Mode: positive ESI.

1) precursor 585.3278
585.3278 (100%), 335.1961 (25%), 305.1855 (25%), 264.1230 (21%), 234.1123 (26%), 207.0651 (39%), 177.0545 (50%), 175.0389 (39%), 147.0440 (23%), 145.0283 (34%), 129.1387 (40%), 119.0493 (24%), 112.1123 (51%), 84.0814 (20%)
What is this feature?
Ion C31H45N4O7+, likely [M+H]+ of C31H44N4O7; structure open. Class: Cinnamic acids and derivatives. CE 27.5.
Chance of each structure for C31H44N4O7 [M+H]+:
  COc1cc(C=CC(=O)N(CCCN)CCCCN(CCCN)C(=O)C=Cc2cc(OC)c(O)c(OC)c2)ccc1O (in silico) (7%)
  COc1cc(C=CC(=O)N(CCCN)CCCCNCCCNC(=O)C=Cc2cc(OC)c(O)c(OC)c2)ccc1O (in silico) (4%)
  other (89%)
Peaks:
  585.3278 C31H45N4O7+ (precursor)
  335.1961 C18H27N2O4+
  305.1855 C17H25N2O3+
  264.1230 C14H18NO4+
  234.1123 C13H16NO3+
  207.0651 C11H11O4+
  177.0545 C10H9O3+
  175.0389 C10H7O3+
  147.0440 C9H7O2+
  145.0283 C9H5O2+
  129.1387 C7H17N2+
  119.0493 C8H7O+
  112.1123 C7H14N+
  84.0814 C5H10N+

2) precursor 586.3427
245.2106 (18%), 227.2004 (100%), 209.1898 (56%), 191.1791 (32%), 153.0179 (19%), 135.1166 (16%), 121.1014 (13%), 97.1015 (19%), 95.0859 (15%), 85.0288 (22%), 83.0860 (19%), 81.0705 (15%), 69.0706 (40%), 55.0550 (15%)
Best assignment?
Ion C26H52NO13+, likely [M+NH4]+ of C26H48O13; structure open. CE 27.5.
Peaks:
  245.2106 C14H29O3+
  227.2004 C14H27O2+
  209.1898 C14H25O+
  191.1791 C14H23+
  153.0179 C7H5O4+
  135.1166 C10H15+
  121.1014 C9H13+
  97.1015 C7H13+
  95.0859 C7H11+
  85.0288 C4H5O2+
  83.0860 C6H11+
  81.0705 C6H9+
  69.0706 C5H9+
  55.0550 C4H7+

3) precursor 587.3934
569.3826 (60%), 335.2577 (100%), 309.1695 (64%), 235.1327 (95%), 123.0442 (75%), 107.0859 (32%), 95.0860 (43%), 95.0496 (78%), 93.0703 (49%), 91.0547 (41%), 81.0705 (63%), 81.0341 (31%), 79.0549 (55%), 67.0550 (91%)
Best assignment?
Composition C35H55O7+; not identified further. CE 27.5.
Peaks:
  569.3826 C35H53O6+ (loss of H2O)
  335.2577 C21H35O3+
  309.1695 C17H25O5+
  235.1327 C14H19O3+
  123.0442 C7H7O2+
  107.0859 C8H11+
  95.0860 C7H11+
  95.0496 C6H7O+
  93.0703 C7H9+
  91.0547 C7H7+
  81.0705 C6H9+
  81.0341 C5H5O+
  79.0549 C6H7+
  67.0550 C5H7+

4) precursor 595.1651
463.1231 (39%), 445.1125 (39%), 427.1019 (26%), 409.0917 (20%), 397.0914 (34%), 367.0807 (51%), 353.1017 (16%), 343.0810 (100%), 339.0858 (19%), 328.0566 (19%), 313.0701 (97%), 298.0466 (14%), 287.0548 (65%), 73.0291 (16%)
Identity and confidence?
Composition C27H31O15+; not identified further. Class: Flavonoids. CE 27.5.
Peaks:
  463.1231 C22H23O11+
  445.1125 C22H21O10+
  427.1019 C22H19O9+
  397.0914 C21H17O8+
  367.0807 C20H15O7+
  353.1017 C20H17O6+
  343.0810 C18H15O7+
  339.0858 C19H15O6+
  328.0566 C17H12O7+•
  313.0701 C17H13O6+
  298.0466 C16H10O6+•
  287.0548 C15H11O6+
  73.0291 C3H5O2+

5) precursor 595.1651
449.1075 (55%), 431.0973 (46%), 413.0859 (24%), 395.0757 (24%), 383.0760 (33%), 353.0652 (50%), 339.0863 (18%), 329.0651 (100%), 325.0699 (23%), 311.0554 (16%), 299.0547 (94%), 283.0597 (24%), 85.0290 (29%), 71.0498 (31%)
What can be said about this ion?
Composition C27H31O15+; not identified further. CE 27.5.
Peaks:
  449.1075 C21H21O11+
  431.0973 C21H19O10+
  413.0859 C21H17O9+
  383.0760 C20H15O8+
  353.0652 C19H13O7+
  339.0863 C19H15O6+
  329.0651 C17H13O7+
  325.0699 C18H13O6+
  311.0554 C17H11O6+
  299.0547 C16H11O6+
  283.0597 C16H11O5+
  85.0290 C4H5O2+
  71.0498 C4H7O+

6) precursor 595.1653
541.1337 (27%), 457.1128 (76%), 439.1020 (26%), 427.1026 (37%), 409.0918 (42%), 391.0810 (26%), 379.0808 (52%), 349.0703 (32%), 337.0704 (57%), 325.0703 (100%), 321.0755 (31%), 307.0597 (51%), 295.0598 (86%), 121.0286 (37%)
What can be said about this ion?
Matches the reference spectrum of Vicenin 2. Formula C27H30O15, ion [M+H]+, structure O=c1cc(-c2ccc(O)cc2)oc2c(C3OC(CO)C(O)C(O)C3O)c(O)c(C3OC(CO)C(O)C(O)C3O)c(O)c12. Belongs to Phenylpropanoids and polyketides > Flavonoids. CE 27.5.
Peaks:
  541.1337 C27H25O12+ (loss of 3 H2O)
  457.1128 C23H21O10+
  427.1026 C22H19O9+
  337.0704 C19H13O6+
  325.0703 C18H13O6+
  321.0755 C19H13O5+
  307.0597 C18H11O5+
  295.0598 C17H11O5+
  121.0286 C7H5O2+

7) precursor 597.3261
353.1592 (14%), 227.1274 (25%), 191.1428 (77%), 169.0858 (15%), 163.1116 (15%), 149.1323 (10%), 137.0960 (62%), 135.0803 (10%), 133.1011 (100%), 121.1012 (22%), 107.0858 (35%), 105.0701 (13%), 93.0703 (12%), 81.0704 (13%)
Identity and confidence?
Composition C31H49O11+; not identified further. CE 27.5.
Peaks:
  353.1592 C18H25O7+
  227.1274 C12H19O4+
  191.1428 C13H19O+
  169.0858 C9H13O3+
  163.1116 C11H15O+
  149.1323 C11H17+
  137.0960 C9H13O+
  135.0803 C9H11O+
  133.1011 C10H13+
  121.1012 C9H13+
  107.0858 C8H11+
  105.0701 C8H9+
  93.0703 C7H9+
  81.0704 C6H9+

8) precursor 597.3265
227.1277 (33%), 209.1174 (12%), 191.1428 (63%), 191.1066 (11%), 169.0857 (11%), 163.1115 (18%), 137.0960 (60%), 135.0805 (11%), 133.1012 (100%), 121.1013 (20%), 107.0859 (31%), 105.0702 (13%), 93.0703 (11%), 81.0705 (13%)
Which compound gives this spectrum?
Composition C31H49O11+; not identified further. CE 27.5.
Peaks:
  227.1277 C12H19O4+
  209.1174 C12H17O3+
  191.1428 C13H19O+
  191.1066 C12H15O2+
  169.0857 C9H13O3+
  163.1115 C11H15O+
  137.0960 C9H13O+
  135.0805 C9H11O+
  133.1012 C10H13+
  121.1013 C9H13+
  107.0859 C8H11+
  105.0702 C8H9+
  93.0703 C7H9+
  81.0705 C6H9+
